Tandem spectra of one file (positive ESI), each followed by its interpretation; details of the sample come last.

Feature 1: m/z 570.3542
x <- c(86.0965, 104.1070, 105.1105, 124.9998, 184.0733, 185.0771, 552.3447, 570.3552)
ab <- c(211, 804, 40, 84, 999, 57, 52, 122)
Fragments are those of a lysophosphatidylcholine. Mass fits LPC 22:5, C30H52NO7P, as [M+H]+. The chain is known only by its carbons and double bonds. tR 10.2 min.
Fragment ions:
- 86.0965: C5H12N+
- 104.1070: C5H14NO+
- 124.9998: C2H6O4P+
- 184.0733: C5H15NO4P+
- 552.3447: C30H51NO6P+
- 570.3552: C30H53NO7P+ (precursor)

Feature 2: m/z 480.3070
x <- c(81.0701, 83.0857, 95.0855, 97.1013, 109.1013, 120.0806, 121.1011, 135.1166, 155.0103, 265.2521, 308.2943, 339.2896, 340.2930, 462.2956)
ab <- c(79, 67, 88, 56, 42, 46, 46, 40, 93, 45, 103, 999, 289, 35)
[M+H]+ of LPE 18:1, C23H46NO7P (rule-based lipid annotation). tR 10.3 min.
Fragment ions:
- 81.0701: C6H9+
- 83.0857: C6H11+
- 95.0855: C7H11+
- 97.1013: C7H13+
- 109.1013: C8H13+
- 120.0806: C8H10N+
- 121.1011: C9H13+
- 135.1166: C10H15+
- 155.0103: C3H8O5P+
- 265.2521: C18H33O+
- 308.2943: C20H38NO+
- 339.2896: C21H39O3+

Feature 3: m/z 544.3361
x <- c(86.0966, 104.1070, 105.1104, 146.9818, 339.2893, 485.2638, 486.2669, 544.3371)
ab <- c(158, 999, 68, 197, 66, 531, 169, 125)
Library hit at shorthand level: LPC 18:1 | C26H52NO7P | [M+Na]+. tR 10.3 min.
Fragment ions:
- 86.0966: C5H12N+
- 104.1070: C5H14NO+
- 146.9818: C2H5NaO4P+
- 339.2893: C21H39O3+
- 485.2638: C23H43NaO7P+
- 544.3371: C26H52NNaO7P+ (precursor)

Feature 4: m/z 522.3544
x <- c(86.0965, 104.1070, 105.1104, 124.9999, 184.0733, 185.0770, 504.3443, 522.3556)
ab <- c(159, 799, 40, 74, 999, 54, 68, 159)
Fragments are those of a lysophosphatidylcholine. Mass fits LPC 18:1, C26H52NO7P, as [M+H]+. The chain is known only by its carbons and double bonds. tR 10.4 min.
Fragment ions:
- 86.0965: C5H12N+
- 104.1070: C5H14NO+
- 124.9999: C2H6O4P+
- 184.0733: C5H15NO4P+
- 504.3443: C26H51NO6P+
- 522.3556: C26H53NO7P+ (precursor)

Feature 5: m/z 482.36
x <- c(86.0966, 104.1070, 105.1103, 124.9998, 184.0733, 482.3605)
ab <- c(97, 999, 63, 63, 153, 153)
[M+H]+ of LPC O-16:0, C24H52NO6P; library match, given at the level the spectrum supports. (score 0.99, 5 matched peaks). tR 10.4 min.
Fragment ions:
- 86.0966: C5H12N+
- 104.1070: C5H14NO+
- 124.9998: C2H6O4P+
- 184.0733: C5H15NO4P+
- 482.3605: C24H53NO6P+ (precursor)

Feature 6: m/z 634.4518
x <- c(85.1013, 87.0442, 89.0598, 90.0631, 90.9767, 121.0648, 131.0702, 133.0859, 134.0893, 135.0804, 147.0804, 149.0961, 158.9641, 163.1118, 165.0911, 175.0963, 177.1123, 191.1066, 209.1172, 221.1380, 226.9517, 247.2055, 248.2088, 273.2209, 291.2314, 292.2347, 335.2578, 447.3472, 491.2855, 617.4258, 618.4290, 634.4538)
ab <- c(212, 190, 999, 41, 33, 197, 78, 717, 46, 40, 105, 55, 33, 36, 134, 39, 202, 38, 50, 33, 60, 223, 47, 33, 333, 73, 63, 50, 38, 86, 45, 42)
[M+NH4]+, C33H60O10, C(CCCCCCC)Cc1ccc(OCCOCCOCCOCCOCCOCCOCCOCCOCCO)cc1, Nonoxynol-9 [level 2]. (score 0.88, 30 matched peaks). tR 10.6 min.
Fragment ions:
- 85.1013: C6H13+ (*CCCCCC)
- 87.0442: C4H7O2+
- 89.0598: C4H9O2+ (*CCOCCO)
- 121.0648: C8H9O+
- 131.0702: C6H11O3+
- 133.0859: C6H13O3+ (*CCOCCOCCO)
- 135.0804: C9H11O+
- 147.0804: C10H11O+
- 149.0961: C10H13O+
- 163.1118: C11H15O+
- 165.0911: C10H13O2+
- 175.0963: C8H15O4+
- 177.1123: C8H17O4+ (*CCOCCOCCOCCO)
- 191.1066: C12H15O2+
- 209.1172: C12H17O3+
- 221.1380: C10H21O5+ (*CCOCCOCCOCCOCCO)
- 247.2055: C17H27O+ (*CCOc1ccc(CCCCCCCCC)cc1)
- 273.2209: C19H29O+
- 291.2314: C19H31O2+ (*CCOCCOc1ccc(CCCCCCCCC)cc1)
- 335.2578: C21H35O3+ (*CCOCCOCCOc1ccc(CCCCCCCCC)cc1)
- 491.2855: C24H43O10+ (*c1ccc(OCCOCCOCCOCCOCCOCCOCCOCCOCCO)cc1)
- 617.4258: C33H61O10+
- 634.4538: C33H64NO10+ (precursor)

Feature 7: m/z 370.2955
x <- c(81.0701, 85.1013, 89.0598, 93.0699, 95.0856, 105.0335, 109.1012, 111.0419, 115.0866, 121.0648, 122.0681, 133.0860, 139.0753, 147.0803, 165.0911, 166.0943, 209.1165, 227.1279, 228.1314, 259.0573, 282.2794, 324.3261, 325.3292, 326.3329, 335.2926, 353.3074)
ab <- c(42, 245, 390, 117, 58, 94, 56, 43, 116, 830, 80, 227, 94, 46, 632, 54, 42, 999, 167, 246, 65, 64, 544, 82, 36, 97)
C21H36O4, [M+NH4]+: MG 18:3 or an isomer (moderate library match). Double-bond position and branching are not determined. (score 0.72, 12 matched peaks). tR 10.7 min.
Fragment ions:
- 85.1013: C6H13+
- 93.0699: C7H9+
- 121.0648: C8H9O+
- 139.0753: C8H11O2+
- 147.0803: C10H11O+
- 165.0911: C10H13O2+
- 227.1279: C12H19O4+

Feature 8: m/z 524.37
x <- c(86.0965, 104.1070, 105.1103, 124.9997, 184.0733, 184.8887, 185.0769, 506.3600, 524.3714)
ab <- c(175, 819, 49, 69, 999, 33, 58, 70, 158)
[M+H]+ of LPC 18:0, C26H54NO7P (rule-based lipid annotation). The spectrum gives chain length, not branching or attachment site. tR 10.8 min.
Fragment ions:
- 86.0965: C5H12N+
- 104.1070: C5H14NO+
- 124.9997: C2H6O4P+
- 184.0733: C5H15NO4P+
- 506.3600: C26H53NO6P+
- 524.3714: C26H55NO7P+ (precursor)

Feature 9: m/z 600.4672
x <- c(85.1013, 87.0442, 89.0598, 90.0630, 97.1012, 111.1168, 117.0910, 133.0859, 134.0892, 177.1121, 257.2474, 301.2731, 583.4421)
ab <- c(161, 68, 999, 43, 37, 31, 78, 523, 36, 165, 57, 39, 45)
Neutral formula C30H62O10 ([M+NH4]+); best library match Polidocanol, SMILES CCCCCCCCCCCCOCCOCCOCCOCCOCCOCCOCCOCCOCCO. Branching and double-bond position are not determined by this spectrum. tR 10.8 min.
Fragment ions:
- 85.1013: C6H13+
- 87.0442: C4H7O2+
- 89.0598: C4H9O2+
- 97.1012: C7H13+
- 111.1168: C8H15+
- 117.0910: C6H13O2+
- 133.0859: C6H13O3+
- 177.1121: C8H17O4+
- 257.2474: C16H33O2+
- 301.2731: C18H37O3+
- 583.4421: C30H63O10+

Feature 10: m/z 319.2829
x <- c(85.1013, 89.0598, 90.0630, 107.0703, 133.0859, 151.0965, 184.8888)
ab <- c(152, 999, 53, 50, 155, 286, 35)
C18H38O4, [M+H]+: Triethylene Glycol Monododecyl Ether or an isomer (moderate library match). CCCCCCCCCCCCOCCOCCOCCO Chain isomers are possible. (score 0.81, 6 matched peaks). tR 10.9 min.
Fragment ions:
- 85.1013: C6H13+
- 107.0703: C4H11O3+
- 151.0965: C6H15O4+

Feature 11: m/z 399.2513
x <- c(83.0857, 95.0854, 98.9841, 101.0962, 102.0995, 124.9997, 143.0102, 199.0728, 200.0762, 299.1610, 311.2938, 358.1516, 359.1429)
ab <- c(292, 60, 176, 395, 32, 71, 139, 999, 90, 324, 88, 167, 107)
Formula C18H39O7P, ion [M+H]+. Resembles Tri(butoxyethyl)phosphate (CCCCOCCOP(=O)(OCCOCCCC)OCCOCCCC) but not peak for peak; possibly an isomer. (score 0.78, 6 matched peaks). tR 11.1 min.
Fragment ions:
- 83.0857: C6H11+
- 98.9841: H4O4P+
- 101.0962: C6H13O+
- 124.9997: C2H6O4P+
- 143.0102: C2H8O5P+
- 199.0728: C6H16O5P+
- 299.1610: C12H28O6P+

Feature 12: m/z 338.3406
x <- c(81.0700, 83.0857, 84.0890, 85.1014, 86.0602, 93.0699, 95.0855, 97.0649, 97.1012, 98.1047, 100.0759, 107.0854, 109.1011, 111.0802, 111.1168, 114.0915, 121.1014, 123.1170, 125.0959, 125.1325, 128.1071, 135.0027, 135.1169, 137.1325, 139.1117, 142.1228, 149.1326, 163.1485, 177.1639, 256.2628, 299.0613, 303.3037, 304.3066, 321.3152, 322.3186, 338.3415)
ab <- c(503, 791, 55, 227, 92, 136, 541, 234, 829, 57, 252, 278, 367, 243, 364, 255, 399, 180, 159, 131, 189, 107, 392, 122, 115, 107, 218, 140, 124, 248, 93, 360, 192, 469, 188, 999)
C22H43NO, [M+H]+, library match (level 2). SMILES NCCCCCCCCCCCCCCCC(=O)C1CCCCC1 The isomer FA 22:1 amide fits about as well. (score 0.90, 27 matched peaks). tR 11.2 min.
Fragment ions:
- 81.0700: C6H9+
- 83.0857: C6H11+
- 85.1014: C6H13+
- 93.0699: C7H9+
- 95.0855: C7H11+
- 97.0649: C6H9O+
- 97.1012: C7H13+
- 100.0759: C5H10NO+
- 107.0854: C8H11+
- 109.1011: C8H13+
- 111.0802: C7H11O+
- 111.1168: C8H15+
- 114.0915: C6H12NO+
- 121.1014: C9H13+
- 123.1170: C9H15+
- 125.0959: C8H13O+
- 125.1325: C9H17+
- 128.1071: C7H14NO+
- 135.1169: C10H15+
- 142.1228: C8H16NO+
- 149.1326: C11H17+
- 163.1485: C12H19+
- 256.2628: C16H34NO+
- 303.3037: C22H39+
- 321.3152: C22H41O+
- 338.3415: C22H44NO+ (precursor)

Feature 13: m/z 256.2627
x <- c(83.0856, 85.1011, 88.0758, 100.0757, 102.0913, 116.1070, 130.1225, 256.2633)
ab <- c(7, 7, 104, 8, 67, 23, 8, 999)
[M+H]+ of C16H33NO. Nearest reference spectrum Palmitamide, CCCCCCCCCCCCCCCC(N)=O; the fit is partial, so an isomer is as likely. Branching and double-bond position are not determined by this spectrum. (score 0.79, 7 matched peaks) May be an in-source fragment of scan 12. tR 11.2 min.
Fragment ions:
- 83.0856: C6H11+
- 85.1011: C6H13+
- 88.0758: C4H10NO+
- 100.0757: C5H10NO+
- 102.0913: C5H12NO+
- 116.1070: C6H14NO+
- 130.1225: C7H16NO+
- 256.2633: C16H34NO+ (precursor)

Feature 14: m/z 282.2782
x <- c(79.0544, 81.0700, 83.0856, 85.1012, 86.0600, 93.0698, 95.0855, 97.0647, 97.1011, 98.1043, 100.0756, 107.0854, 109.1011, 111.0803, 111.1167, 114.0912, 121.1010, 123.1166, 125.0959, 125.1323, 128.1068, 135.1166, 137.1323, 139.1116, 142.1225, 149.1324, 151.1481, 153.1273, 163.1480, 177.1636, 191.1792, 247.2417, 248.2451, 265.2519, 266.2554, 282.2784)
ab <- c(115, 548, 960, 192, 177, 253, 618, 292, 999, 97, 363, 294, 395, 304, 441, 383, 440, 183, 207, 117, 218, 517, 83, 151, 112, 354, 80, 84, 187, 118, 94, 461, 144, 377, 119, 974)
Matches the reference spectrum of FA 18:1 amide: C18H35NO, ion [M+H]+. tR 11.2 min.
Fragment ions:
- 79.0544: C6H7+
- 81.0700: C6H9+
- 83.0856: C6H11+
- 85.1012: C6H13+
- 86.0600: C4H8NO+
- 93.0698: C7H9+
- 95.0855: C7H11+
- 97.1011: C7H13+
- 100.0756: C5H10NO+
- 107.0854: C8H11+
- 109.1011: C8H13+
- 111.1167: C8H15+
- 114.0912: C6H12NO+
- 121.1010: C9H13+
- 123.1166: C9H15+
- 125.0959: C8H13O+
- 128.1068: C7H14NO+
- 135.1166: C10H15+
- 137.1323: C10H17+
- 139.1116: C9H15O+
- 142.1225: C8H16NO+
- 149.1324: C11H17+
- 151.1481: C11H19+
- 153.1273: C10H17O+
- 247.2417: C18H31+
- 265.2519: C18H33O+
- 282.2784: C18H36NO+ (precursor)

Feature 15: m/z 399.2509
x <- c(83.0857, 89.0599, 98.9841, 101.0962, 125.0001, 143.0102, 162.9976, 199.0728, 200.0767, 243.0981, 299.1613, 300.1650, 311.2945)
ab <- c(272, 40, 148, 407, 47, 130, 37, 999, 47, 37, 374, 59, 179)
[M+H]+ of C18H39O7P. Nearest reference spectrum Tri(butoxyethyl)phosphate, CCCCOCCOP(=O)(OCCOCCCC)OCCOCCCC; the fit is partial, so an isomer is as likely. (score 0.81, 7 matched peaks). tR 11.8 min.
Fragment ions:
- 83.0857: C6H11+
- 98.9841: H4O4P+
- 101.0962: C6H13O+
- 125.0001: C2H6O4P+
- 143.0102: C2H8O5P+
- 199.0728: C6H16O5P+
- 299.1613: C12H28O6P+

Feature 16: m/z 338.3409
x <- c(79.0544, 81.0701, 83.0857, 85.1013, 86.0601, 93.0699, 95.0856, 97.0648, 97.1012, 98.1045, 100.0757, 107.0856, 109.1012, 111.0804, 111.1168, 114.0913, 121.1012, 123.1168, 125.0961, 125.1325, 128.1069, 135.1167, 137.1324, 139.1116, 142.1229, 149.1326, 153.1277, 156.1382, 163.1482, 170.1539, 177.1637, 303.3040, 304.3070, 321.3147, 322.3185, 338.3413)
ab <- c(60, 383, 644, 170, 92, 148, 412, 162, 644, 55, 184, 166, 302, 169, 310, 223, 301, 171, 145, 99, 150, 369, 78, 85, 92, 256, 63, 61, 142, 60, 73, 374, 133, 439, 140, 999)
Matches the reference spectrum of FA 22:1 amide: C22H43NO, ion [M+H]+. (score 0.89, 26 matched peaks). tR 12.5 min.
Fragment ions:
- 81.0701: C6H9+
- 83.0857: C6H11+
- 85.1013: C6H13+
- 86.0601: C4H8NO+
- 93.0699: C7H9+
- 95.0856: C7H11+
- 97.0648: C6H9O+
- 97.1012: C7H13+
- 100.0757: C5H10NO+
- 107.0856: C8H11+
- 109.1012: C8H13+
- 111.0804: C7H11O+
- 111.1168: C8H15+
- 114.0913: C6H12NO+
- 121.1012: C9H13+
- 123.1168: C9H15+
- 125.0961: C8H13O+
- 125.1325: C9H17+
- 128.1069: C7H14NO+
- 135.1167: C10H15+
- 137.1324: C10H17+
- 139.1116: C9H15O+
- 142.1229: C8H16NO+
- 149.1326: C11H17+
- 153.1277: C10H17O+
- 156.1382: C9H18NO+
- 163.1482: C12H19+
- 170.1539: C10H20NO+
- 177.1637: C13H21+
- 303.3040: C22H39+
- 321.3147: C22H41O+
- 338.3413: C22H44NO+ (precursor)

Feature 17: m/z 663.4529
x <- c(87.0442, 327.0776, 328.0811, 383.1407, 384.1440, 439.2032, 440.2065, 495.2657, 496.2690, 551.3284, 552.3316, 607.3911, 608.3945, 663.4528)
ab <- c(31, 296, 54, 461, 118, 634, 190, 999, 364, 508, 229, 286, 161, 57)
Neutral formula C42H63O4P ([M+H]+); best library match Tris(2,4-di-tert-butylphenyl)phosphate, SMILES CC(C)(C)c1ccc(OP(=O)(Oc2ccc(C(C)(C)C)cc2C(C)(C)C)Oc2ccc(C(C)(C)C)cc2C(C)(C)C)c(C(C)(C)C)c1. Isomers are not excluded. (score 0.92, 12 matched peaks). tR 12.8 min.
Fragment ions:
- 327.0776: C18H16O4P+
- 383.1407: C22H24O4P+
- 439.2032: C26H32O4P+
- 495.2657: C30H40O4P+
- 551.3284: C34H48O4P+
- 607.3911: C38H56O4P+
- 663.4528: C42H64O4P+ (precursor)

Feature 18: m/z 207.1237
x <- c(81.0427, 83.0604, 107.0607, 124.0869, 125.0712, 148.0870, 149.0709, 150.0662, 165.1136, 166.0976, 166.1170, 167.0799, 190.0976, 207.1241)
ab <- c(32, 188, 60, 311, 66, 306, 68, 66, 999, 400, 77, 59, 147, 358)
Level 3: C10H11N3O | [M+NH4]+ | CC1CC=NN1C(=O)c1cccnc1 or isomer Could also be Azolimine (Cn1c(O)cn(-c2ccccc2)c1=N). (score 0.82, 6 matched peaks). tR 13.0 min.
Fragment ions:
- 83.0604: C4H7N2+
- 124.0869: C6H10N3+
- 148.0870: C8H10N3+
- 165.1136: C8H13N4+
- 166.0976: C8H12N3O+
- 207.1241: C10H15N4O+ (precursor)

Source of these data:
Source given for the study: environmental samples
Instrument: Q Exactive
Preparation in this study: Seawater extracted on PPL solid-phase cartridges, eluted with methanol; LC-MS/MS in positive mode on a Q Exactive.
Extract: PPL solid-phase extraction
Material: seawater dissolved organic matter
Method: positive mode
Dataset: Marine DOM Hawaii K-Bay Survey
MassIVE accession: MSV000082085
